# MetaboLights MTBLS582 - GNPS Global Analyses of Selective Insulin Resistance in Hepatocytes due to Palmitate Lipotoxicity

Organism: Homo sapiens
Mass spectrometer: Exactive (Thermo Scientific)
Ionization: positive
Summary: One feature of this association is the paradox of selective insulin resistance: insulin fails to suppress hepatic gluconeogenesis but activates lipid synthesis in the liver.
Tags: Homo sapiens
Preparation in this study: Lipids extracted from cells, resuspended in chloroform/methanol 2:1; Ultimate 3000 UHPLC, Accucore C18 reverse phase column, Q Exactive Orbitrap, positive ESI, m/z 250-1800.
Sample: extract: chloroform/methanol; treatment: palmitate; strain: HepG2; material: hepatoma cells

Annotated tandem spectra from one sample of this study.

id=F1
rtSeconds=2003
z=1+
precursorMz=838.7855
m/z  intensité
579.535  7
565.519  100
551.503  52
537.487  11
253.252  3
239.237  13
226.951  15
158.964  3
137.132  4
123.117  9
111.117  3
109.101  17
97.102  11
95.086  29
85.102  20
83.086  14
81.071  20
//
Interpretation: [M+NH4]+ of TG 49:0, C52H100O6 (rule-based lipid annotation).
Peak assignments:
- 137.132 = C10H17+
- 123.117 = C9H15+
- 109.101 = C8H13+
- 97.102 = C7H13+
- 95.086 = C7H11+
- 85.102 = C6H13+
- 83.086 = C6H11+
- 81.071 = C6H9+

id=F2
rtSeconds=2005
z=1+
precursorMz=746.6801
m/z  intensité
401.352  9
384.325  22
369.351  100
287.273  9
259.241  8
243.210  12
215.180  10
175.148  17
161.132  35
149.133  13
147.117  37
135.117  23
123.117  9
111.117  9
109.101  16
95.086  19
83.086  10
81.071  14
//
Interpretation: cholesteryl ester; CE 24:4; C51H84O2; [M+NH4]+. Double-bond position and branching are not determined.
Peak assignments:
- 215.180 = C16H23+
- 175.148 = C13H19+
- 161.132 = C12H17+
- 149.133 = C11H17+
- 147.117 = C11H15+
- 135.117 = C10H15+
- 123.117 = C9H15+
- 111.117 = C8H15+
- 109.101 = C8H13+
- 95.086 = C7H11+
- 83.086 = C6H11+
- 81.071 = C6H9+

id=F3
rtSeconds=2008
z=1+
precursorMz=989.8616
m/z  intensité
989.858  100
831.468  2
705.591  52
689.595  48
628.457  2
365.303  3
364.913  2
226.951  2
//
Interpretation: No confident match or formula.

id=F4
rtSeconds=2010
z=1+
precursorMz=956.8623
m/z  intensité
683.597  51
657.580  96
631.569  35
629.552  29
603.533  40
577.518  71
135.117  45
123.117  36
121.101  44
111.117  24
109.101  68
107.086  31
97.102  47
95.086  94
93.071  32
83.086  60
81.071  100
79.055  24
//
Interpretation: Lipid: TG 58:4 (C61H110O6, [M+NH4]+). Sum composition; the individual chains are not resolved.
Peak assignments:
- 631.569 = C41H75O4+
- 629.552 = C41H73O4+
- 135.117 = C10H15+
- 123.117 = C9H15+
- 121.101 = C9H13+
- 111.117 = C8H15+
- 109.101 = C8H13+
- 107.086 = C8H11+
- 97.102 = C7H13+
- 95.086 = C7H11+
- 93.071 = C7H9+
- 83.086 = C6H11+
- 81.071 = C6H9+
- 79.055 = C6H7+

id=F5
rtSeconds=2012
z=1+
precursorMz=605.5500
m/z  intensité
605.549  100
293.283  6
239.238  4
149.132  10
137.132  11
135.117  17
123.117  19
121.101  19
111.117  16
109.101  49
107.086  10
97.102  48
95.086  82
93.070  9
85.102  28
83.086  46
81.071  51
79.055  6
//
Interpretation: Precursor ion composition C39H73O4+; no structure assigned.
Peak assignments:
- 605.549 = C39H73O4+ (precursor)
- 239.238 = C16H31O+
- 149.132 = C11H17+
- 137.132 = C10H17+
- 135.117 = C10H15+
- 123.117 = C9H15+
- 121.101 = C9H13+
- 111.117 = C8H15+
- 109.101 = C8H13+
- 107.086 = C8H11+
- 97.102 = C7H13+
- 95.086 = C7H11+
- 93.070 = C7H9+
- 85.102 = C6H13+
- 83.086 = C6H11+
- 81.071 = C6H9+
- 79.055 = C6H7+

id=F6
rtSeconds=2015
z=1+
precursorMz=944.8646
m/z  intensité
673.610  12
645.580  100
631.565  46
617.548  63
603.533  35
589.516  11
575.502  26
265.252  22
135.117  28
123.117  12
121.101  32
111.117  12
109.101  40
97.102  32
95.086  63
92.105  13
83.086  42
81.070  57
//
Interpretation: [M+NH4]+ of TG 57:3, C60H110O6 (rule-based lipid annotation). Sum composition; the individual chains are not resolved.
Peak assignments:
- 135.117 = C10H15+
- 123.117 = C9H15+
- 121.101 = C9H13+
- 111.117 = C8H15+
- 109.101 = C8H13+
- 97.102 = C7H13+
- 95.086 = C7H11+
- 83.086 = C6H11+
- 81.070 = C6H9+

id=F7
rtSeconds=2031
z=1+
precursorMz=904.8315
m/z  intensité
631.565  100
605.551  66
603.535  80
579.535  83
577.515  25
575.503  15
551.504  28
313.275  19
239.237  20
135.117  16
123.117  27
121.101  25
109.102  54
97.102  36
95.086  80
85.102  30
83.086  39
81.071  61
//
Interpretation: [M+NH4]+ of TG 54:2, C57H106O6 (rule-based lipid annotation). Only the total of carbons and double bonds is known.
Peak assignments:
- 605.551 = C39H73O4+
- 551.504 = C35H67O4+
- 313.275 = C19H37O3+
- 239.237 = C16H31O+
- 135.117 = C10H15+
- 123.117 = C9H15+
- 121.101 = C9H13+
- 109.102 = C8H13+
- 97.102 = C7H13+
- 95.086 = C7H11+
- 85.102 = C6H13+
- 83.086 = C6H11+
- 81.071 = C6H9+

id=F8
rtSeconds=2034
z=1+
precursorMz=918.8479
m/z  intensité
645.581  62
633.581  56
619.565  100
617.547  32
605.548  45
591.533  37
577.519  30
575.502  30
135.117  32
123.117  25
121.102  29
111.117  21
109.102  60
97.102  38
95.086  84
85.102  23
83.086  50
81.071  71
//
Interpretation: Level 3: TG 55:2 | C58H108O6 | [M+NH4]+. Sum composition; the individual chains are not resolved.
Peak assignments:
- 577.519 = C37H69O4+
- 135.117 = C10H15+
- 123.117 = C9H15+
- 121.102 = C9H13+
- 111.117 = C8H15+
- 109.102 = C8H13+
- 97.102 = C7H13+
- 95.086 = C7H11+
- 85.102 = C6H13+
- 83.086 = C6H11+
- 81.071 = C6H9+

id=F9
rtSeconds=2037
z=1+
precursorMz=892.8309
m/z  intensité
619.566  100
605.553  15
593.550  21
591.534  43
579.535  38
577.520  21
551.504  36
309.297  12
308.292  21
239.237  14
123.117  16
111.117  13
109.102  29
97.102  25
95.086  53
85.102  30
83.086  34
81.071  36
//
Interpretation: [M+NH4]+ of TG 53:1, C56H106O6 (rule-based lipid annotation).
Peak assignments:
- 605.553 = C39H73O4+
- 577.520 = C37H69O4+
- 551.504 = C35H67O4+
- 239.237 = C16H31O+
- 123.117 = C9H15+
- 111.117 = C8H15+
- 109.102 = C8H13+
- 97.102 = C7H13+
- 95.086 = C7H11+
- 85.102 = C6H13+
- 83.086 = C6H11+
- 81.071 = C6H9+

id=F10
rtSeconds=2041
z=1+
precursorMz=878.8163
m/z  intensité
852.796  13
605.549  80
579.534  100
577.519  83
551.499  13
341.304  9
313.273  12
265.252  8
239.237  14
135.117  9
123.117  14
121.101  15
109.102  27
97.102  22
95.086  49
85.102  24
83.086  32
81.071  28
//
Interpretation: triacylglycerol; TG 52:1; C55H104O6; [M+NH4]+. Only the total of carbons and double bonds is known.
Peak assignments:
- 239.237 = C16H31O+
- 135.117 = C10H15+
- 123.117 = C9H15+
- 121.101 = C9H13+
- 109.102 = C8H13+
- 97.102 = C7H13+
- 95.086 = C7H11+
- 85.102 = C6H13+
- 83.086 = C6H11+
- 81.071 = C6H9+

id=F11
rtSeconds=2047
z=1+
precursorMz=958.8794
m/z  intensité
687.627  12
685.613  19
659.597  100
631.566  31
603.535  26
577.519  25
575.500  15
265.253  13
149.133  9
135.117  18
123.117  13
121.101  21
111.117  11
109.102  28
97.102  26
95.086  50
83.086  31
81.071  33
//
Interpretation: Level 3: TG 58:3 | C61H112O6 | [M+NH4]+. Sum composition; the individual chains are not resolved.
Peak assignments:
- 685.613 = C45H81O4+
- 265.253 = C18H33O+
- 149.133 = C11H17+
- 135.117 = C10H15+
- 123.117 = C9H15+
- 121.101 = C9H13+
- 111.117 = C8H15+
- 109.102 = C8H13+
- 97.102 = C7H13+
- 95.086 = C7H11+
- 83.086 = C6H11+
- 81.071 = C6H9+

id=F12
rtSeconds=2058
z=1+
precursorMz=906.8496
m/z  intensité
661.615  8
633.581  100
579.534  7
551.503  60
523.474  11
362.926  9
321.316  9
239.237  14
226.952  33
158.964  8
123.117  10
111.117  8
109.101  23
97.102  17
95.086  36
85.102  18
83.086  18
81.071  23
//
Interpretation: triacylglycerol; TG 54:1; C57H108O6; [M+NH4]+. Sum composition; the individual chains are not resolved.
Peak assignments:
- 661.615 = C43H81O4+
- 523.474 = C33H63O4+
- 321.316 = C22H41O+
- 123.117 = C9H15+
- 111.117 = C8H15+
- 109.101 = C8H13+
- 97.102 = C7H13+
- 95.086 = C7H11+
- 85.102 = C6H13+
- 83.086 = C6H11+
- 81.071 = C6H9+

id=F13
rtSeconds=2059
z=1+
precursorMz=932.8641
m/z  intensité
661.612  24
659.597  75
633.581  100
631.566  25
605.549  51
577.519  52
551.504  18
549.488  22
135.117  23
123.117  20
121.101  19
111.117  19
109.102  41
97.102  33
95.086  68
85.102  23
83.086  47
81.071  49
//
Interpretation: triacylglycerol; TG 56:2; C59H110O6; [M+NH4]+. Only the total of carbons and double bonds is known.
Peak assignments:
- 551.504 = C35H67O4+
- 135.117 = C10H15+
- 123.117 = C9H15+
- 121.101 = C9H13+
- 111.117 = C8H15+
- 109.102 = C8H13+
- 97.102 = C7H13+
- 95.086 = C7H11+
- 85.102 = C6H13+
- 83.086 = C6H11+
- 81.071 = C6H9+

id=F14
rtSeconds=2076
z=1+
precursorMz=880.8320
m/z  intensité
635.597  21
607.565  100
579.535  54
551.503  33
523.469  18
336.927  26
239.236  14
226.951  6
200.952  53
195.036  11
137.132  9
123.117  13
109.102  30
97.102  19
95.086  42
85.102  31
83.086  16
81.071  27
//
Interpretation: [M+NH4]+ of TG 52:0, C55H106O6 (rule-based lipid annotation). Only the total of carbons and double bonds is known.
Peak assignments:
- 137.132 = C10H17+
- 123.117 = C9H15+
- 109.102 = C8H13+
- 97.102 = C7H13+
- 95.086 = C7H11+
- 85.102 = C6H13+
- 83.086 = C6H11+
- 81.071 = C6H9+

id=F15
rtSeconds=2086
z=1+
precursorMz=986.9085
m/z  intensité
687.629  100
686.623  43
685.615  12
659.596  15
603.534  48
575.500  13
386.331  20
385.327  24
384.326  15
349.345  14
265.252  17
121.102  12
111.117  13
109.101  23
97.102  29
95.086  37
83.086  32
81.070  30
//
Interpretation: Level 3: TG 60:3 | C63H116O6 | [M+NH4]+.
Peak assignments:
- 686.623 = C45H82O4+•
- 685.615 = C45H81O4+
- 384.326 = C26H42NO+
- 121.102 = C9H13+
- 111.117 = C8H15+
- 109.101 = C8H13+
- 97.102 = C7H13+
- 95.086 = C7H11+
- 83.086 = C6H11+
- 81.070 = C6H9+

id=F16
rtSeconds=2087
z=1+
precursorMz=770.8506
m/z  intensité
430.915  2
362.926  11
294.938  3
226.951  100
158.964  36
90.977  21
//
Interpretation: Unknown.

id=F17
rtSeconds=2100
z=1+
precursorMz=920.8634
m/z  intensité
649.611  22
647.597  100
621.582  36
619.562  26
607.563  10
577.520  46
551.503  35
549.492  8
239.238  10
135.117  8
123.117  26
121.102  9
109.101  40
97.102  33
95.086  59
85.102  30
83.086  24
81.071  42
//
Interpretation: Level 3: TG 55:1 | C58H110O6 | [M+NH4]+.
Peak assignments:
- 577.520 = C37H69O4+
- 549.492 = C35H65O4+
- 239.238 = C16H31O+
- 135.117 = C10H15+
- 123.117 = C9H15+
- 121.102 = C9H13+
- 109.101 = C8H13+
- 97.102 = C7H13+
- 95.086 = C7H11+
- 85.102 = C6H13+
- 83.086 = C6H11+
- 81.071 = C6H9+

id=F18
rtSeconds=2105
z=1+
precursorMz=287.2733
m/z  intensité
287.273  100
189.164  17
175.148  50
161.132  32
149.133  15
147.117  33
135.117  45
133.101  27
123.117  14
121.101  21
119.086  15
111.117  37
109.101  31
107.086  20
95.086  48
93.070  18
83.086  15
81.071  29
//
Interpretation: The ion is C21H35+.
Peak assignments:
- 287.273 = C21H35+ (precursor)
- 189.164 = C14H21+
- 175.148 = C13H19+
- 161.132 = C12H17+
- 149.133 = C11H17+
- 147.117 = C11H15+
- 135.117 = C10H15+
- 133.101 = C10H13+
- 123.117 = C9H15+
- 121.101 = C9H13+
- 119.086 = C9H11+
- 111.117 = C8H15+
- 109.101 = C8H13+
- 107.086 = C8H11+
- 95.086 = C7H11+
- 93.070 = C7H9+
- 83.086 = C6H11+
- 81.071 = C6H9+

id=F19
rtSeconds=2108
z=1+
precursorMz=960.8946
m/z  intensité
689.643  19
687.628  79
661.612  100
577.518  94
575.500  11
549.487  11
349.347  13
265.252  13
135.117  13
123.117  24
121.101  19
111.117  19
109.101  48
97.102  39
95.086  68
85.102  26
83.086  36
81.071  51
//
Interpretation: triacylglycerol; TG 58:2; C61H114O6; [M+NH4]+.
Peak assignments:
- 135.117 = C10H15+
- 123.117 = C9H15+
- 121.101 = C9H13+
- 111.117 = C8H15+
- 109.101 = C8H13+
- 97.102 = C7H13+
- 95.086 = C7H11+
- 85.102 = C6H13+
- 83.086 = C6H11+
- 81.071 = C6H9+

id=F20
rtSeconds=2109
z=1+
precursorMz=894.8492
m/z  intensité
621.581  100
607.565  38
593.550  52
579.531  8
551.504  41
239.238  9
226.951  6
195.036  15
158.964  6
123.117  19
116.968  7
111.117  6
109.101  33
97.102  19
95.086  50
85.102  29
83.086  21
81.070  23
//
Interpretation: [M+NH4]+ of TG 53:0, C56H108O6 (rule-based lipid annotation).
Peak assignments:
- 551.504 = C35H67O4+
- 239.238 = C16H31O+
- 123.117 = C9H15+
- 111.117 = C8H15+
- 109.101 = C8H13+
- 97.102 = C7H13+
- 95.086 = C7H11+
- 85.102 = C6H13+
- 83.086 = C6H11+
- 81.070 = C6H9+
